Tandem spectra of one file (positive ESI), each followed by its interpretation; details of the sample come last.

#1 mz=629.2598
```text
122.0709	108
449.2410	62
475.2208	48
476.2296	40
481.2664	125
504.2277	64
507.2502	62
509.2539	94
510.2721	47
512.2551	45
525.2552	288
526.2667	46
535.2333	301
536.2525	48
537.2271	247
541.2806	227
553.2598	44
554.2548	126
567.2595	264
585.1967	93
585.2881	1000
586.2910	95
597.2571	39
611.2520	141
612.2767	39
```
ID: Best formula C32H38F2N4O5S as [M+H]+; not identified further. RT 13.8 min.
Annotated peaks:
m/z 122.0709 C6H8N3+
m/z 536.2525 C31H36F2N3OS+ (loss of CH3NO4)
m/z 567.2595 C31H37F2N4O2S+ (loss of CH2O3)
m/z 585.1967 C29H31F2N4O5S+ (loss of C3H8)
m/z 585.2881 C31H39F2N4O5+ (loss of CS)

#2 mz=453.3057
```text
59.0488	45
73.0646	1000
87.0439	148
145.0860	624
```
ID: Tentative composition C22H45O9+. Another ion of the same compound would help confirm this. Estimated probability 0.63. RT 14.1 min.
Annotated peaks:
m/z 59.0488 C3H7O+
m/z 73.0646 C4H9O+
m/z 87.0439 C4H7O2+
m/z 145.0860 C7H13O3+

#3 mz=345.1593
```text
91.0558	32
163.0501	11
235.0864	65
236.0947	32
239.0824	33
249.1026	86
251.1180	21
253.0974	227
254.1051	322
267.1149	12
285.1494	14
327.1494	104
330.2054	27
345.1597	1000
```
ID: C22H21N2O2+; most likely C22H20N2O2 as [M+H]+. No structure assigned. Estimated probability 0.90. RT 14.3 min.
Annotated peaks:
m/z 235.0864 C15H11N2O+ (loss of C7H10O)
m/z 239.0824 C14H11N2O2+ (loss of C8H10)
m/z 249.1026 C16H13N2O+ (loss of C6H8O)
m/z 251.1180 C16H15N2O+ (loss of C6H6O)
m/z 253.0974 C15H13N2O2+ (loss of C7H8)
m/z 254.1051 C15H14N2O2+•
m/z 327.1494 C22H19N2O+ (loss of H2O)
m/z 345.1597 C22H21N2O2+ precursor

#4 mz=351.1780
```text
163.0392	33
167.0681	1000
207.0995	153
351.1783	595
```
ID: C17H28NaO6+; most likely C17H28O6 as [M+Na]+. No structure assigned. Estimated probability 0.96. RT 14.4 min.
Annotated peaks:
m/z 167.0681 C7H12NaO3+ (loss of C10H16O3)
m/z 207.0995 C10H16NaO3+ (loss of C7H12O3)
m/z 351.1783 C17H28NaO6+ precursor

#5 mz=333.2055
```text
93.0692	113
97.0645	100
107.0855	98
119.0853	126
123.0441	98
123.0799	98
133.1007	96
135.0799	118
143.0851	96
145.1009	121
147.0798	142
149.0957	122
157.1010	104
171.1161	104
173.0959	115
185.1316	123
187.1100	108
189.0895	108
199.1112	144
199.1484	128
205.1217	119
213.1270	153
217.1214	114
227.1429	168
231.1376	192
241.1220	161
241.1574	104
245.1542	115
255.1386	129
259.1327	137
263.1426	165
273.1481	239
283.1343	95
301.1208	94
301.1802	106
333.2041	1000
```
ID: The ion is C20H29O4+. Estimated probability 0.98. RT 14.7 min.
Annotated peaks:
m/z 93.0692 C7H9+
m/z 97.0645 C6H9O+
m/z 107.0855 C8H11+
m/z 119.0853 C9H11+
m/z 123.0441 C7H7O2+
m/z 123.0799 C8H11O+
m/z 133.1007 C10H13+
m/z 135.0799 C9H11O+ (loss of C11H18O3)
m/z 143.0851 C11H11+ (loss of C9H18O4)
m/z 145.1009 C11H13+ (loss of C9H16O4)
m/z 147.0798 C10H11O+ (loss of C10H18O3)
m/z 149.0957 C10H13O+ (loss of C10H16O3)
m/z 157.1010 C12H13+ (loss of C8H16O4)
m/z 171.1161 C13H15+ (loss of C7H14O4)
m/z 173.0959 C12H13O+ (loss of C8H16O3)
m/z 185.1316 C14H17+ (loss of C6H12O4)
m/z 199.1112 C14H15O+ (loss of C6H14O3)
m/z 199.1484 C15H19+ (loss of C5H10O4)
m/z 205.1217 C13H17O2+ (loss of C7H12O2)
m/z 213.1270 C15H17O+ (loss of C5H12O3)
m/z 217.1214 C14H17O2+ (loss of C6H12O2)
m/z 227.1429 C16H19O+ (loss of C4H10O3)
m/z 231.1376 C15H19O2+ (loss of C5H10O2)
m/z 245.1542 C16H21O2+ (loss of C4H8O2)
m/z 255.1386 C17H19O2+ (loss of C3H10O2)
m/z 259.1327 C16H19O3+ (loss of C4H10O)
m/z 263.1426 C19H19O+ (loss of CH10O3)
m/z 273.1481 C17H21O3+ (loss of C3H8O)
m/z 301.1802 C19H25O3+ (loss of CH4O)
m/z 333.2041 C20H29O4+ precursor

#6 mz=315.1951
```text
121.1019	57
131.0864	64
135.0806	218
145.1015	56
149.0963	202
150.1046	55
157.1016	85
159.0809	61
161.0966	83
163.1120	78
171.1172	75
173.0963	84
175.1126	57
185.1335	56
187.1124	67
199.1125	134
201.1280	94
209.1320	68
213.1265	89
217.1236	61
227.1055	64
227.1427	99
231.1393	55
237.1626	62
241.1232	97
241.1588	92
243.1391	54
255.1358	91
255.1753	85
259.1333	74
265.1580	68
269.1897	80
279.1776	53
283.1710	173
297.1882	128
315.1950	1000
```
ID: The ion is C20H27O3+. Estimated probability 0.99. RT 14.8 min.
Annotated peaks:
m/z 121.1019 C9H13+ (loss of C11H14O3)
m/z 131.0864 C10H11+ (loss of C10H16O3)
m/z 135.0806 C9H11O+ (loss of C11H16O2)
m/z 145.1015 C11H13+ (loss of C9H14O3)
m/z 149.0963 C10H13O+ (loss of C10H14O2)
m/z 150.1046 C10H14O+•
m/z 157.1016 C12H13+ (loss of C8H14O3)
m/z 159.0809 C11H11O+ (loss of C9H16O2)
m/z 161.0966 C11H13O+ (loss of C9H14O2)
m/z 163.1120 C11H15O+ (loss of C9H12O2)
m/z 171.1172 C13H15+ (loss of C7H12O3)
m/z 173.0963 C12H13O+ (loss of C8H14O2)
m/z 175.1126 C12H15O+ (loss of C8H12O2)
m/z 187.1124 C13H15O+ (loss of C7H12O2)
m/z 199.1125 C14H15O+ (loss of C6H12O2)
m/z 201.1280 C14H17O+ (loss of C6H10O2)
m/z 209.1320 C16H17+ (loss of C4H10O3)
m/z 213.1265 C15H17O+ (loss of C5H10O2)
m/z 227.1427 C16H19O+ (loss of C4H8O2)
m/z 241.1588 C17H21O+ (loss of C3H6O2)
m/z 259.1333 C16H19O3+ (loss of C4H8)
m/z 265.1580 C19H21O+ (loss of CH6O2)
m/z 269.1897 C19H25O+ (loss of CH2O2)
m/z 315.1950 C20H27O3+ precursor

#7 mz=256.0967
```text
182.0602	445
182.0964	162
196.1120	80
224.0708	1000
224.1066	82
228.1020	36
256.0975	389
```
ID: C15H14NO3+; most likely C15H13NO3 as [M+H]+. No structure assigned. Estimated probability 0.78. RT 15.2 min.
Annotated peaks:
m/z 182.0602 C12H8NO+ (loss of C3H6O2)
m/z 182.0964 C13H12N+ (loss of C2H2O3)
m/z 224.0708 C14H10NO2+ (loss of CH4O)
m/z 256.0975 C15H14NO3+ precursor

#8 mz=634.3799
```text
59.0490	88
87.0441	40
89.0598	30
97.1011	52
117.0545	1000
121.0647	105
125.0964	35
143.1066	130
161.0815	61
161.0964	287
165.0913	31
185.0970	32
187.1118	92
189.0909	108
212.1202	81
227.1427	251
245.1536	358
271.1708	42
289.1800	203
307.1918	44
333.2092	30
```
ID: C31H56NO12+; most likely C31H52O12 as [M+NH4]+. No structure assigned. Estimated probability 0.93. RT 15.5 min.
Annotated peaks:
m/z 59.0490 C3H7O+
m/z 97.1011 C7H13+
m/z 117.0545 C5H9O3+
m/z 121.0647 C8H9O+
m/z 143.1066 C8H15O2+
m/z 161.0815 C7H13O4+
m/z 161.0964 C11H13O+
m/z 187.1118 C13H15O+
m/z 189.0909 C12H13O2+
m/z 227.1427 C16H19O+
m/z 245.1536 C16H21O2+
m/z 289.1800 C18H25O3+

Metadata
Source given for the study: environmental samples
Mass spectrometer: Q Exactive
Preparation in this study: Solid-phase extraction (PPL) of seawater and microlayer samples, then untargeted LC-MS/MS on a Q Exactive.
Setting: seaspray mesocosm
Material: total organic matter
Extract: solid-phase extraction (PPL)
Study: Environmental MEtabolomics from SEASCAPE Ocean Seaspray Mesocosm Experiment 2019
